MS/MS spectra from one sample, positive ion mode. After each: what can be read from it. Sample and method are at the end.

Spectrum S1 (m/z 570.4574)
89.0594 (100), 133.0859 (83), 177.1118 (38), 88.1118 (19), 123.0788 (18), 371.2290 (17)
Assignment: Likely formula C29H60O9 ([M+NH4]+, ion C29H64NO9+). Likely class: Organooxygen compounds. Retention 247 s. Collision energy 30.
Ranked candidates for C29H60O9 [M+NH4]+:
  CCCCCCCCCCCC(C)OCCOCCOCCOCCOCCOCCOCCOCCO, p=0.26
  CCCCCCCCCCCCCOCCOCCOCCOCCOCCOCCOCCOCCO, p=0.14
  CCCCCCCCCCC(CC)OCCOCCOCCOCCOCCOCCOCCOCCO (in silico), p=0.04
  CCCCCCC(CCCCCC)OCCOCCOCCOCCOCCOCCOCCOCCO (in silico), p=0.03
  not listed, p=0.53
Annotated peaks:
  177.1118 C8H17O4+
  133.0859 C6H13O3+
  89.0594 C4H9O2+

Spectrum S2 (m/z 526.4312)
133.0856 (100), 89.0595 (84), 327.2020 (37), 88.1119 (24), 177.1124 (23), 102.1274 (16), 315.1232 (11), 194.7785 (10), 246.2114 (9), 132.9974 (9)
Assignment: The ion is C27H60NO8+. Likely class: Organooxygen compounds. Retention 236 s. Collision energy 30.

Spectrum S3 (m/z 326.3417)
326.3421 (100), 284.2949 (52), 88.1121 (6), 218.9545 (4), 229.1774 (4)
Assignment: The ion is C21H44NO+. Retention 248 s. Collision energy 30.
Annotated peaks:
  326.3421 precursor
  284.2949 C18H38NO+ loss of C3H6
  88.1121 C5H14N+

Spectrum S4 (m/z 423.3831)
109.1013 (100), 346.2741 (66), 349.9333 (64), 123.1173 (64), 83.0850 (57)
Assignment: The ion is C27H51O3+. Retention 243 s. Collision energy 30.
Annotated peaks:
  123.1173 C9H15+
  109.1013 C8H13+
  83.0850 C6H11+

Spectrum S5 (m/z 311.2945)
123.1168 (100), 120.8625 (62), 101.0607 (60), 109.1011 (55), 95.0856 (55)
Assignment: The ion is C20H39O2+. Retention 244 s. Collision energy 30.
Ranked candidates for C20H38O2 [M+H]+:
  ethenyl octadecanoate, C=COC(=O)CCCCCCCCCCCCCCCCC, p=0.09
  2-[(9Z,12Z)-octadeca-9,12-dienoxy]ethanol, CCCCCC=CCC=CCCCCCCCCOCCO, p=0.04
  not listed, p=0.87
Annotated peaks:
  123.1168 C9H15+
  109.1011 C8H13+
  95.0856 C7H11+

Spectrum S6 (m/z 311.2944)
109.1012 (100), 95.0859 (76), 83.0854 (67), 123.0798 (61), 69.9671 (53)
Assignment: The ion is C20H39O2+. Retention 237 s. Collision energy 30.
Ranked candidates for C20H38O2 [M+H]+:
  oleyl acetate, CCCCCCCCC=CCCCCCCCCOC(C)=O, p=0.25
  2-[(9Z,12Z)-octadeca-9,12-dienoxy]ethanol, CCCCCC=CCC=CCCCCCCCCOCCO, p=0.06
  not listed, p=0.69
Annotated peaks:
  123.0798 C8H11O+
  109.1012 C8H13+
  95.0859 C7H11+
  83.0854 C6H11+

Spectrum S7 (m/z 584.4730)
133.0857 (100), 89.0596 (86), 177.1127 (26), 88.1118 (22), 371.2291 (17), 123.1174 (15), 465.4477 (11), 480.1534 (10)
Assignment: The ion is C30H66NO9+. Likely class: Organooxygen compounds. Retention 239 s. Collision energy 30.
Annotated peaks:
  177.1127 C8H17O4+
  133.0857 C6H13O3+
  123.1174 C9H15+
  89.0596 C4H9O2+

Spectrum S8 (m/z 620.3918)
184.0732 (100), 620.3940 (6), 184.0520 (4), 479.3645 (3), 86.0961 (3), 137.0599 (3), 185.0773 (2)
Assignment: The ion is C31H59NO9P+. Likely class: Glycerophospholipids. Retention 243 s. Collision energy 30.
Annotated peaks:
  620.3940 precursor
  184.0732 C5H15NO4P+

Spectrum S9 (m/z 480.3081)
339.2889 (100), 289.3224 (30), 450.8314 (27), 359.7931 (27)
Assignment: The ion is C23H47NO7P+. Likely class: Glycerophospholipids. Retention 236 s. Collision energy 30.
Annotated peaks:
  339.2889 C21H39O3+

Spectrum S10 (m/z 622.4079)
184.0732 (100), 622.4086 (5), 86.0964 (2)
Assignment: Likely formula C31H61NO9P ([M]+, ion C31H61NO9P+). Likely class: Glycerophospholipids. Retention 243 s. Collision energy 30.
Annotated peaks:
  622.4086 precursor
  184.0732 C5H15NO4P+

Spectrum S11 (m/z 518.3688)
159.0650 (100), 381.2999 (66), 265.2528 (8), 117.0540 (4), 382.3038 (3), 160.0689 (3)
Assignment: The ion is C27H52NO8+. Retention 242 s. Collision energy 30.
Annotated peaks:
  381.2999 C23H41O4+
  265.2528 C18H33O+
  159.0650 C7H11O4+

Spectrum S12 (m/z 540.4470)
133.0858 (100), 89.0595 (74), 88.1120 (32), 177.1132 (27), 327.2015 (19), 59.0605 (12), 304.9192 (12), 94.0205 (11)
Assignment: The ion is C28H62NO8+. Likely class: Organooxygen compounds. Retention 237 s. Collision energy 30.
Annotated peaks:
  327.2015 C14H31O8+

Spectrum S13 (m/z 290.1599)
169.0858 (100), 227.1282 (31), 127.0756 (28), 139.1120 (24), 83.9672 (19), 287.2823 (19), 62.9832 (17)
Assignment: The ion is C13H24NO6+. Retention 236 s. Collision energy 30.
Annotated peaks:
  227.1282 C12H19O4+ loss of CH5NO2
  169.0858 C9H13O3+
  139.1120 C9H15O+
  127.0756 C7H11O2+

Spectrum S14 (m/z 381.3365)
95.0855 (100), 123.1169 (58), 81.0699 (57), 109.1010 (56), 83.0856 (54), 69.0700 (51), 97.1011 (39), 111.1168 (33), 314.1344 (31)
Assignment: The ion is C24H45O3+. Retention 241 s. Collision energy 30.
Annotated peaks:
  123.1169 C9H15+
  111.1168 C8H15+
  109.1010 C8H13+
  97.1011 C7H13+
  95.0855 C7H11+
  83.0856 C6H11+
  81.0699 C6H9+
  69.0700 C5H9+

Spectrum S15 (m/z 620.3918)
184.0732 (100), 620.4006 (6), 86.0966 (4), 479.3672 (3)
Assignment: The ion is C31H59NO9P+. Likely class: Glycerophospholipids. Retention 237 s. Collision energy 30.
Annotated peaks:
  184.0732 C5H15NO4P+
  86.0966 C5H12N+

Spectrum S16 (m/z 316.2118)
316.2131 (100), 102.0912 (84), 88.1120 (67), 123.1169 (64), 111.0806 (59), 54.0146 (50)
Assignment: The ion is C16H30NO5+. Retention 239 s. Collision energy 30.
Ranked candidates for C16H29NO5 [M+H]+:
  COC(=O)CCC(=O)OCCN1C(C)(C)CC(O)CC1(C)C, p=0.26
  CCC(CC(O)CC(C)OC(C)=O)C(=O)NC(C)(C)C(C)=O, p=0.03
  not listed, p=0.71
Annotated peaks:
  316.2131 precursor
  123.1169 C9H15+
  111.0806 C7H11O+
  102.0912 C5H12NO+
  88.1120 C5H14N+

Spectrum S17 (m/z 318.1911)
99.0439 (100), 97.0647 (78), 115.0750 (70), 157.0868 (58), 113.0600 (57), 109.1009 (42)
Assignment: The ion is C15H28NO6+. Retention 243 s. Collision energy 30.
Annotated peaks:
  115.0750 C6H11O2+
  113.0600 C6H9O2+
  109.1009 C8H13+
  99.0439 C5H7O2+
  97.0647 C6H9O+

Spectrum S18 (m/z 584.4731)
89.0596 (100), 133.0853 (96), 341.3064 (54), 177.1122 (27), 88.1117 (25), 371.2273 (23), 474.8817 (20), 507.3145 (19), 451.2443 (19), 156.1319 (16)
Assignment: The ion is C30H66NO9+. Likely class: Organooxygen compounds. Retention 246 s. Collision energy 30.
Annotated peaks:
  371.2273 C16H35O9+
  177.1122 C8H17O4+
  133.0853 C6H13O3+
  89.0596 C4H9O2+

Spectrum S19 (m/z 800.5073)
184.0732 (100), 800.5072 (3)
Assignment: The ion is C42H75NO11P+. Retention 235 s. Collision energy 30.
Annotated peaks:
  800.5072 precursor
  184.0732 C5H15NO4P+

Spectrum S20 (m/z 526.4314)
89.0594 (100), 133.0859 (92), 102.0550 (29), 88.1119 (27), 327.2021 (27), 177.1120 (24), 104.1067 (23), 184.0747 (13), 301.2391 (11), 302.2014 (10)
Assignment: The ion is C27H60NO8+. Likely class: Organooxygen compounds. Retention 242 s. Collision energy 30.

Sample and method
Organism: Caenorhabditis elegans
Acquired on: Thermo Orbitrap ID-X Tribrid
Time: day 1 adult
Genotype: osm-8(dr170) mutant
Medium: NGM plates with OP50, 51 mM NaCl
Method: positive mode lipidomics, C18
Material: whole worms (day 1 adults)
Run details: sample source: C.Elegans tissue
Dataset: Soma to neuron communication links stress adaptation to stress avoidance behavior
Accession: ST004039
